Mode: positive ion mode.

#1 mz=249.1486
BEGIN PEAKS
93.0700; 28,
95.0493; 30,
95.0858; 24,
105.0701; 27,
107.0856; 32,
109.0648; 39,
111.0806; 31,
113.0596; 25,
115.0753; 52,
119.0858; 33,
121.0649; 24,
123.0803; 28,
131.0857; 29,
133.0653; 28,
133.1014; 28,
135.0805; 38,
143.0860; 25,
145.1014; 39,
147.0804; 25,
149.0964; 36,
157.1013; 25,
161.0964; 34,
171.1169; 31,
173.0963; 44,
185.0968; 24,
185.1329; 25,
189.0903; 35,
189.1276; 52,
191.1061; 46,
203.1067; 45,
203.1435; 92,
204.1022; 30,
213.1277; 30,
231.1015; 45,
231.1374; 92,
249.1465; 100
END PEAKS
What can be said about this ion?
Not annotated. RT = 350 s

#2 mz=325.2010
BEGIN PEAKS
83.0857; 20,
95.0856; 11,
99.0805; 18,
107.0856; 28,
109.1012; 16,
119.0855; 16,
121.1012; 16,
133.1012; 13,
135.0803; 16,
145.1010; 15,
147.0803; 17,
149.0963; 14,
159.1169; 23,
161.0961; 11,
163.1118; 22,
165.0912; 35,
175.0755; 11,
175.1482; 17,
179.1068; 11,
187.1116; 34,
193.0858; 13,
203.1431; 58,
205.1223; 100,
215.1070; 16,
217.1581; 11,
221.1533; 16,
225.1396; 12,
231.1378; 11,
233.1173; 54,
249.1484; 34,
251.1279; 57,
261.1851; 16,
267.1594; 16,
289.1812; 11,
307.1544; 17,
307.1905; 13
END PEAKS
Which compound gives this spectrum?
Ion formula C18H29O5+; adduct and structure open. RT = 351 s.
Assigned peaks: 83.0857: C6H11+; 95.0856: C7H11+; 99.0805: C6H11O+; 107.0856: C8H11+; 109.1012: C8H13+; 119.0855: C9H11+; 121.1012: C9H13+; 133.1012: C10H13+; 135.0803: C9H11O+; 145.1010: C11H13+; 147.0803: C10H11O+; 149.0963: C10H13O+; 159.1169: C12H15+; 161.0961: C11H13O+; 163.1118: C11H15O+; 165.0912: C10H13O2+; 175.0755: C11H11O2+; 175.1482: C13H19+; 179.1068: C11H15O2+; 193.0858: C11H13O3+; 203.1431: C14H19O+; 205.1223: C13H17O2+; 217.1581: C15H21O+; 221.1533: C14H21O2+; 231.1378: C15H19O2+; 249.1484: C15H21O3+; 251.1279: C14H19O4+; 261.1851: C17H25O2+; 267.1594: C15H23O4+; 307.1905: C18H27O4+

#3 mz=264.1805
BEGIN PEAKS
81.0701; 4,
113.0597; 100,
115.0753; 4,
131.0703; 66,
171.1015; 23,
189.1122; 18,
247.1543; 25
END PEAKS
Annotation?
Ion C12H26NO5+, likely [M+NH4]+ of C12H22O5; structure open. RT = 352 s.
Assigned peaks: 81.0701: C6H9+; 113.0597: C6H9O2+; 115.0753: C6H11O2+; 131.0703: C6H11O3+; 171.1015: C9H15O3+; 189.1122: C9H17O4+; 247.1543: C12H23O5+

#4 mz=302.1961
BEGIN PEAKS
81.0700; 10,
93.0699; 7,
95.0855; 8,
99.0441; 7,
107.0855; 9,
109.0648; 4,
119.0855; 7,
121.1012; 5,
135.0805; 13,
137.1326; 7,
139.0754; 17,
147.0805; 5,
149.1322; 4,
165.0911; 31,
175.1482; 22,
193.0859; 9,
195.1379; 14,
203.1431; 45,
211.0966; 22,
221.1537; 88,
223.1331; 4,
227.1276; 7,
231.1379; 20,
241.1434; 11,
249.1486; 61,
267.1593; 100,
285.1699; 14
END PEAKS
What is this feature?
Ion C15H28NO5+, likely [M+NH4]+ of C15H24O5; structure open. RT = 353 s.
Assigned peaks: 81.0700: C6H9+; 93.0699: C7H9+; 95.0855: C7H11+; 99.0441: C5H7O2+; 107.0855: C8H11+; 109.0648: C7H9O+; 119.0855: C9H11+; 121.1012: C9H13+; 135.0805: C9H11O+; 137.1326: C10H17+; 139.0754: C8H11O2+; 147.0805: C10H11O+; 149.1322: C11H17+; 165.0911: C10H13O2+; 175.1482: C13H19+; 195.1379: C12H19O2+; 203.1431: C14H19O+; 221.1537: C14H21O2+; 223.1331: C13H19O3+; 227.1276: C12H19O4+; 231.1379: C15H19O2+; 241.1434: C13H21O4+; 249.1486: C15H21O3+; 267.1593: C15H23O4+; 285.1699: C15H25O5+

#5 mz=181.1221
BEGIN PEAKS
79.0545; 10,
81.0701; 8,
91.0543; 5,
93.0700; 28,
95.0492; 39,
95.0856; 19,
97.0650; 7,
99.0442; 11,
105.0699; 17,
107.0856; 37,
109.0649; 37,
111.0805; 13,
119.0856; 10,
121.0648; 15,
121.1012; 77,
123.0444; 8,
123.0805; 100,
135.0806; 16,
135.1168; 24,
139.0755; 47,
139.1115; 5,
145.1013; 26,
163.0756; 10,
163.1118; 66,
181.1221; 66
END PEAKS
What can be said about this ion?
Ion formula C11H17O2+; adduct and structure open. RT = 353 s.
Assigned peaks: 79.0545: C6H7+; 81.0701: C6H9+; 91.0543: C7H7+; 93.0700: C7H9+; 95.0492: C6H7O+; 95.0856: C7H11+; 97.0650: C6H9O+; 99.0442: C5H7O2+; 105.0699: C8H9+; 107.0856: C8H11+; 109.0649: C7H9O+; 111.0805: C7H11O+; 119.0856: C9H11+; 121.0648: C8H9O+; 121.1012: C9H13+; 123.0444: C7H7O2+; 123.0805: C8H11O+; 135.0806: C9H11O+; 135.1168: C10H15+; 139.0755: C8H11O2+; 139.1115: C9H15O+; 145.1013: C11H13+; 163.1118: C11H15O+; 181.1221: C11H17O2+ precursor

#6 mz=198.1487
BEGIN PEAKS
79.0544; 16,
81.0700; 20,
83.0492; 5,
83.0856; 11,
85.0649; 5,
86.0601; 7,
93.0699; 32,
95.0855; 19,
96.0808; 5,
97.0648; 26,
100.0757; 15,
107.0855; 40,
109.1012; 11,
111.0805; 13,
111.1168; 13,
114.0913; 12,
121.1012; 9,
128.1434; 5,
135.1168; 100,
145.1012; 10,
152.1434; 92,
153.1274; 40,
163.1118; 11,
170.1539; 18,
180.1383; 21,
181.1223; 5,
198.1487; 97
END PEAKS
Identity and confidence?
Ion formula C11H20NO2+; adduct and structure open. RT = 354 s.
Assigned peaks: 79.0544: C6H7+; 81.0700: C6H9+; 83.0492: C5H7O+; 83.0856: C6H11+; 85.0649: C5H9O+; 86.0601: C4H8NO+; 93.0699: C7H9+; 95.0855: C7H11+; 96.0808: C6H10N+; 97.0648: C6H9O+; 100.0757: C5H10NO+; 107.0855: C8H11+; 109.1012: C8H13+; 111.0805: C7H11O+; 111.1168: C8H15+; 114.0913: C6H12NO+; 121.1012: C9H13+; 128.1434: C8H18N+; 135.1168: C10H15+; 145.1012: C11H13+; 152.1434: C10H18N+; 153.1274: C10H17O+; 163.1118: C11H15O+; 170.1539: C10H20NO+; 180.1383: C11H18NO+; 181.1223: C11H17O2+; 198.1487: C11H20NO2+ precursor

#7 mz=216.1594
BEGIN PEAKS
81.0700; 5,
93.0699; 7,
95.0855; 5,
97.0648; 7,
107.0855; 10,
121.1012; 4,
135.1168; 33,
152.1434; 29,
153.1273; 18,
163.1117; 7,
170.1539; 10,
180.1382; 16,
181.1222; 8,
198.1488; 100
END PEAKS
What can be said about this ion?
Level 3: related to the [M+H]+ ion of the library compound, CCCC(C)CC(CN)CC(=O)O, with +CO (+27.9949 Da). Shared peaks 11, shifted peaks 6. So [M+H]+ of C11H21NO3. The link is tentative. RT = 355 s.
Assigned peaks: 81.0700: C6H9+; 93.0699: C7H9+; 95.0855: C7H11+; 97.0648: C6H9O+; 107.0855: C8H11+; 135.1168: C10H15+; 152.1434: C10H18N+; 153.1273: C10H17O+; 163.1117: C11H15O+; 170.1539: C10H20NO+; 180.1382: C11H18NO+; 181.1222: C11H17O2+; 198.1488: C11H20NO2+

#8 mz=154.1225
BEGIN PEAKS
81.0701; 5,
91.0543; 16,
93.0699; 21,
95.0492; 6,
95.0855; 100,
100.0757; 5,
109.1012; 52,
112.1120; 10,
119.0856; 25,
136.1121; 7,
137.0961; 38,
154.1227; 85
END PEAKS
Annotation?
Ion formula C9H16NO+; adduct and structure open. RT = 355 s.
Assigned peaks: 81.0701: C6H9+; 91.0543: C7H7+; 93.0699: C7H9+; 95.0492: C6H7O+; 95.0855: C7H11+; 100.0757: C5H10NO+; 109.1012: C8H13+; 112.1120: C7H14N+; 119.0856: C9H11+; 136.1121: C9H14N+; 137.0961: C9H13O+; 154.1227: C9H16NO+ precursor

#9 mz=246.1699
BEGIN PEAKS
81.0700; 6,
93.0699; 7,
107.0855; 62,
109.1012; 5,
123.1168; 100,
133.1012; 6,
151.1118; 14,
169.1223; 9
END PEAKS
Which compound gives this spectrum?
Ion formula C12H24NO4+; adduct and structure open. Likely class: Prenol lipids. RT = 356 s.
Assigned peaks: 81.0700: C6H9+; 93.0699: C7H9+; 107.0855: C8H11+; 109.1012: C8H13+; 123.1168: C9H15+; 133.1012: C10H13+; 151.1118: C10H15O+; 169.1223: C10H17O2+

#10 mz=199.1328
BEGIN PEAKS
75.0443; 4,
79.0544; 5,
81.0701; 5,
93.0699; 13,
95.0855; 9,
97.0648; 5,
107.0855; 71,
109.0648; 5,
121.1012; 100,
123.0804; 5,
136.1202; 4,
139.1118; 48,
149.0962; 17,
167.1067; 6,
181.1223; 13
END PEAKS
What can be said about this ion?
Ion formula C11H19O3+; adduct and structure open. RT = 359 s.
Assigned peaks: 75.0443: C3H7O2+; 79.0544: C6H7+; 81.0701: C6H9+; 93.0699: C7H9+; 95.0855: C7H11+; 97.0648: C6H9O+; 107.0855: C8H11+; 109.0648: C7H9O+; 121.1012: C9H13+; 123.0804: C8H11O+; 139.1118: C9H15O+; 149.0962: C10H13O+; 167.1067: C10H15O2+; 181.1223: C11H17O2+

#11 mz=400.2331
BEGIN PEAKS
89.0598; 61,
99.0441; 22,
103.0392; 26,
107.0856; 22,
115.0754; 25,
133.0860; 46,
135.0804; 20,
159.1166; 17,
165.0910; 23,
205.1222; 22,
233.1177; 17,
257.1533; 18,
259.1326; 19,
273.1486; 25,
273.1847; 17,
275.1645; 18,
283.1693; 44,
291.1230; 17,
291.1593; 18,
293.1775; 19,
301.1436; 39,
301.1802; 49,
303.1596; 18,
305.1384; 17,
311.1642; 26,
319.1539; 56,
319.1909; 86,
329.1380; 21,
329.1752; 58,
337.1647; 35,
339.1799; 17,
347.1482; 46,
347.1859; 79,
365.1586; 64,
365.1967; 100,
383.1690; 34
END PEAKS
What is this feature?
Ion C20H34NO7+, likely [M+NH4]+ of C20H30O7; structure open. RT = 361 s.
Assigned peaks: 89.0598: C4H9O2+; 99.0441: C5H7O2+; 103.0392: C4H7O3+; 107.0856: C8H11+; 115.0754: C6H11O2+; 133.0860: C6H13O3+; 135.0804: C9H11O+; 159.1166: C12H15+; 165.0910: C10H13O2+; 205.1222: C13H17O2+; 257.1533: C17H21O2+; 273.1486: C17H21O3+; 273.1847: C18H25O2+; 275.1645: C17H23O3+; 283.1693: C19H23O2+; 291.1593: C17H23O4+; 301.1436: C18H21O4+; 301.1802: C19H25O3+; 303.1596: C18H23O4+; 305.1384: C17H21O5+; 311.1642: C20H23O3+; 319.1539: C18H23O5+; 319.1909: C19H27O4+; 329.1752: C20H25O4+; 337.1647: C18H25O6+; 339.1799: C18H27O6+; 347.1859: C20H27O5+; 365.1967: C20H29O6+

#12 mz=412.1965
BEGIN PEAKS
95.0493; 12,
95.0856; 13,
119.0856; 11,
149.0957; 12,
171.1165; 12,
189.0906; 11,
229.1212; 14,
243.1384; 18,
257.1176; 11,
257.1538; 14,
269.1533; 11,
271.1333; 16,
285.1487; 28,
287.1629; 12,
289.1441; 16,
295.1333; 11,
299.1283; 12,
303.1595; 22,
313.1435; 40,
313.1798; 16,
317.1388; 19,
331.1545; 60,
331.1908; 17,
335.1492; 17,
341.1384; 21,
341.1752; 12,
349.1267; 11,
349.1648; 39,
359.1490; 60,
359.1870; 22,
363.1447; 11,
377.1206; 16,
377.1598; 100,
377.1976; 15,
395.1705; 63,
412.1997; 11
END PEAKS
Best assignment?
Ion C20H30NO8+, likely [M+NH4]+ of C20H26O8; structure open. RT = 363 s.
Assigned peaks: 95.0493: C6H7O+; 95.0856: C7H11+; 119.0856: C9H11+; 149.0957: C10H13O+; 171.1165: C13H15+; 189.0906: C12H13O2+; 243.1384: C16H19O2+; 257.1538: C17H21O2+; 269.1533: C18H21O2+; 271.1333: C17H19O3+; 285.1487: C18H21O3+; 289.1441: C17H21O4+; 295.1333: C19H19O3+; 299.1283: C18H19O4+; 303.1595: C18H23O4+; 313.1435: C19H21O4+; 317.1388: C18H21O5+; 331.1545: C19H23O5+; 335.1492: C18H23O6+; 341.1384: C20H21O5+; 349.1648: C19H25O6+; 359.1490: C20H23O6+; 363.1447: C19H23O7+; 377.1598: C20H25O7+; 395.1705: C20H27O8+; 412.1997: C20H30NO8+ precursor

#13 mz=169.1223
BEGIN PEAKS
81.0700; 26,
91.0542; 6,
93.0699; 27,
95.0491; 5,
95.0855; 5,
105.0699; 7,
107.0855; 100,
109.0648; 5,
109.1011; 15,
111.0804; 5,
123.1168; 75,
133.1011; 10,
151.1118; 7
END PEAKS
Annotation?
Ion formula C10H17O2+; adduct and structure open. RT = 364 s.
Assigned peaks: 81.0700: C6H9+; 91.0542: C7H7+; 93.0699: C7H9+; 95.0491: C6H7O+; 95.0855: C7H11+; 105.0699: C8H9+; 107.0855: C8H11+; 109.0648: C7H9O+; 109.1011: C8H13+; 111.0804: C7H11O+; 123.1168: C9H15+; 133.1011: C10H13+; 151.1118: C10H15O+

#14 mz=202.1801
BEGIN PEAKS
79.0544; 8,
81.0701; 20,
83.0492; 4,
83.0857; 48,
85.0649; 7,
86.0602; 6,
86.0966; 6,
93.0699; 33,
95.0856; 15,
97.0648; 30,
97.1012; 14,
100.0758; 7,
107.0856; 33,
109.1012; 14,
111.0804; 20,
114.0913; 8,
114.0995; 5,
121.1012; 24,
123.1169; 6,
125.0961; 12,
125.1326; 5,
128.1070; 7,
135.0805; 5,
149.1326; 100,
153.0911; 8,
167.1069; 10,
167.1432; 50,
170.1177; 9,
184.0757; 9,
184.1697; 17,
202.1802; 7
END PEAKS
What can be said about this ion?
Ion formula C11H24NO2+; adduct and structure open. RT = 364 s.
Assigned peaks: 79.0544: C6H7+; 81.0701: C6H9+; 83.0492: C5H7O+; 83.0857: C6H11+; 85.0649: C5H9O+; 86.0602: C4H8NO+; 86.0966: C5H12N+; 93.0699: C7H9+; 95.0856: C7H11+; 97.0648: C6H9O+; 97.1012: C7H13+; 100.0758: C5H10NO+; 107.0856: C8H11+; 109.1012: C8H13+; 111.0804: C7H11O+; 114.0913: C6H12NO+; 121.1012: C9H13+; 123.1169: C9H15+; 125.0961: C8H13O+; 125.1326: C9H17+; 128.1070: C7H14NO+; 149.1326: C11H17+; 167.1432: C11H19O+; 184.1697: C11H22NO+; 202.1802: C11H24NO2+ precursor

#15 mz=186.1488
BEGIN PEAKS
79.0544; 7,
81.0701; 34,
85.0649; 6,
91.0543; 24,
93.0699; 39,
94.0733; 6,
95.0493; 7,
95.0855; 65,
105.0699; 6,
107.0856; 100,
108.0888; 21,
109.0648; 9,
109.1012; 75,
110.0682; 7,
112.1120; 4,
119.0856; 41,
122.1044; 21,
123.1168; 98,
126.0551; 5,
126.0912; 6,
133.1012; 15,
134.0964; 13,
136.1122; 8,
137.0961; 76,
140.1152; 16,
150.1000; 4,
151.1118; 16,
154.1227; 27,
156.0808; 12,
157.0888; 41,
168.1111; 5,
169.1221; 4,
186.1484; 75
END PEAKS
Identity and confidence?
Ion formula C10H20NO2+; adduct and structure open. RT = 365 s.
Assigned peaks: 79.0544: C6H7+; 81.0701: C6H9+; 85.0649: C5H9O+; 91.0543: C7H7+; 93.0699: C7H9+; 95.0493: C6H7O+; 95.0855: C7H11+; 105.0699: C8H9+; 107.0856: C8H11+; 109.0648: C7H9O+; 109.1012: C8H13+; 119.0856: C9H11+; 123.1168: C9H15+; 133.1012: C10H13+; 137.0961: C9H13O+; 151.1118: C10H15O+; 154.1227: C9H16NO+; 169.1221: C10H17O2+; 186.1484: C10H20NO2+ precursor

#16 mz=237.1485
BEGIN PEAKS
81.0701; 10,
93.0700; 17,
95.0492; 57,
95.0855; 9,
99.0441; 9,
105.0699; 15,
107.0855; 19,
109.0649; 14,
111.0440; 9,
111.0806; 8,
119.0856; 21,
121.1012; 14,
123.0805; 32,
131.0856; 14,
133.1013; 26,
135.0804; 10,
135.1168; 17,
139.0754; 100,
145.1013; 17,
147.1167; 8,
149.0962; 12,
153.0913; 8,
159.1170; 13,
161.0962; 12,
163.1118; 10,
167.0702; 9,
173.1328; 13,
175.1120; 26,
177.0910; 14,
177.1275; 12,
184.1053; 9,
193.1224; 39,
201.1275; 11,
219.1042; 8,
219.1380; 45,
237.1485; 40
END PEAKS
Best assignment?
Ion C14H21O3+, likely [M+H]+ of C14H20O3; structure open. RT = 368 s.
Assigned peaks: 81.0701: C6H9+; 93.0700: C7H9+; 95.0492: C6H7O+; 95.0855: C7H11+; 99.0441: C5H7O2+; 105.0699: C8H9+; 107.0855: C8H11+; 109.0649: C7H9O+; 111.0440: C6H7O2+; 111.0806: C7H11O+; 119.0856: C9H11+; 121.1012: C9H13+; 123.0805: C8H11O+; 131.0856: C10H11+; 133.1013: C10H13+; 135.0804: C9H11O+; 135.1168: C10H15+; 139.0754: C8H11O2+; 145.1013: C11H13+; 147.1167: C11H15+; 149.0962: C10H13O+; 153.0913: C9H13O2+; 159.1170: C12H15+; 161.0962: C11H13O+; 163.1118: C11H15O+; 167.0702: C9H11O3+; 173.1328: C13H17+; 175.1120: C12H15O+; 177.0910: C11H13O2+; 177.1275: C12H17O+; 193.1224: C12H17O2+; 201.1275: C14H17O+; 219.1380: C14H19O2+; 237.1485: C14H21O3+ precursor

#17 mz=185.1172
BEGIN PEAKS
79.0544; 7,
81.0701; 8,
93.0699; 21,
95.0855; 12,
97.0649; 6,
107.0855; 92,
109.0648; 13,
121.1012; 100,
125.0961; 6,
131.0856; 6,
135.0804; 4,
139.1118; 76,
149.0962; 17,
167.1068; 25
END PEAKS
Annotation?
Ion formula C10H17O3+; adduct and structure open. RT = 368 s.
Assigned peaks: 79.0544: C6H7+; 81.0701: C6H9+; 93.0699: C7H9+; 95.0855: C7H11+; 97.0649: C6H9O+; 107.0855: C8H11+; 109.0648: C7H9O+; 121.1012: C9H13+; 125.0961: C8H13O+; 131.0856: C10H11+; 135.0804: C9H11O+; 139.1118: C9H15O+; 149.0962: C10H13O+; 167.1068: C10H15O2+

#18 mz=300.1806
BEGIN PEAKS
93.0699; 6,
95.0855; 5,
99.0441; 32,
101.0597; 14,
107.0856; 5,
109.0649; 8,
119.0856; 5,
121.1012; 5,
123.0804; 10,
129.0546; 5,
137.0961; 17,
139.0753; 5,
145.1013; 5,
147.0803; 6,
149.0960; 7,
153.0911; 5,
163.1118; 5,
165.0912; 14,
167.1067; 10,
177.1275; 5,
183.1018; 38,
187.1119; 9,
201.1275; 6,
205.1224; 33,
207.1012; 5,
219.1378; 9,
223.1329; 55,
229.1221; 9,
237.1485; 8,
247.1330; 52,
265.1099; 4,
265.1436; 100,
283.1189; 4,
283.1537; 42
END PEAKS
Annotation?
Ion C15H26NO5+, likely [M+NH4]+ of C15H22O5; structure open. RT = 368 s.
Assigned peaks: 93.0699: C7H9+; 95.0855: C7H11+; 99.0441: C5H7O2+; 101.0597: C5H9O2+; 107.0856: C8H11+; 109.0649: C7H9O+; 119.0856: C9H11+; 121.1012: C9H13+; 123.0804: C8H11O+; 129.0546: C6H9O3+; 137.0961: C9H13O+; 139.0753: C8H11O2+; 145.1013: C11H13+; 147.0803: C10H11O+; 149.0960: C10H13O+; 153.0911: C9H13O2+; 163.1118: C11H15O+; 165.0912: C10H13O2+; 167.1067: C10H15O2+; 177.1275: C12H17O+; 183.1018: C10H15O3+; 187.1119: C13H15O+; 201.1275: C14H17O+; 205.1224: C13H17O2+; 207.1012: C12H15O3+; 219.1378: C14H19O2+; 223.1329: C13H19O3+; 229.1221: C15H17O2+; 237.1485: C14H21O3+; 247.1330: C15H19O3+; 265.1436: C15H21O4+; 283.1537: C15H23O5+

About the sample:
Source given for the study: environmental samples
Mass spectrometer: Q Exactive
Study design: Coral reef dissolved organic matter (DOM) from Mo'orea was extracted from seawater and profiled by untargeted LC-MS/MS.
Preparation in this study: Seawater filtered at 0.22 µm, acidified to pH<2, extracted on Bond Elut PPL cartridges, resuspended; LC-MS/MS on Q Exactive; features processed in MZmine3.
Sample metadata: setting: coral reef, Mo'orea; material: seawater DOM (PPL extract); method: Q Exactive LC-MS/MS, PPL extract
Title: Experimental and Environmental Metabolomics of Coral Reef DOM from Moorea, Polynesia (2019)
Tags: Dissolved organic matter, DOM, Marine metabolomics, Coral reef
